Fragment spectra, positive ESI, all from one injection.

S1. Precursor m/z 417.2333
over 15%: [86.0961 [C5H12N+] 132.1016 [C6H14NO2+] 143.1175 [C7H15N2O+] 189.1228 [C8H17N2O3+] 201.1228 [C9H17N2O3+] 229.1174 [C10H17N2O4+]]
up to 15%: [73.0281 88.0390 [C3H6NO2+] 96.0804 98.0233 100.0389 [C4H6NO2+] 138.0909 [C8H12NO+] 141.1018 [C7H13N2O+] 156.1015 [C8H14NO2+] 183.1124 [C9H15N2O2+] 184.0962 286.1390 [C12H20N3O5+] 399.2219]
Call: Ion C18H33N4O7+, likely [M+H]+ of C18H32N4O7; structure open. Likely class: Polypeptides. RT 4.2 min.

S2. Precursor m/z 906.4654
over 15%: [70.0650 [C4H8N+] 86.0961 [C5H12N+] 120.0805 [C8H10N+] 230.0761 [C8H12N3O5+] 906.4642 [C40H64N11O13+ precursor]]
up to 15%: [69.0696 [C5H9+] 84.0442 [C4H6NO+] 87.0549 [C3H7N2O+] 88.0390 [C3H6NO2+] 112.0869 [C5H10N3+] 115.0862 [C5H11N2O+] 143.0447 [C5H7N2O3+] 175.1183 [C6H15N4O2+] 184.0707 [C7H10N3O3+] 185.0552 [C7H9N2O4+] 202.0816 [C7H12N3O4+] 249.1240 343.1581]
Call: Ion C40H64N11O13+, likely [M+H]+ of C40H63N11O13; structure open. Likely class: Polypeptides. RT 4.2 min.

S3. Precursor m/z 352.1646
over 15%: [130.0648 [C9H8N+ indolylmethyl (quinolinium)] 132.0804 [C9H10N+] 144.0804 [C10H10N+] 146.0597 [C9H8NO+] 159.0912 [C10H11N2+ tryptophan immonium] 170.0595 [C11H8NO+] 335.1375 [C20H19N2O3+ loss of NH3]]
up to 15%: [91.0540 [C7H7+ benzyl/tropylium] 103.0538 115.0540 117.0568 117.0697 [C9H9+] 120.0804 [C8H10N+ phenylalanine immonium] 142.0649 [C10H8N+] 160.0753 [C10H10NO+] 270.0894 272.1051 352.1649 [C20H22N3O3+ precursor]]
Call: [M+H]+ of Trp-Phe (C20H21N3O3); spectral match. C(c1ccccc1)C(NC(=O)C(N)Cc1c[nH]c2ccccc12)C(=O)O. Belongs to Organic acids and derivatives / Carboxylic acids and derivatives. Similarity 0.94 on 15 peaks. RT 4.4 min.

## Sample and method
Sample origin: Homo sapiens
MS platform: Q Exactive
Treatment: before Trikafta
Clinical group: cystic fibrosis
Dataset: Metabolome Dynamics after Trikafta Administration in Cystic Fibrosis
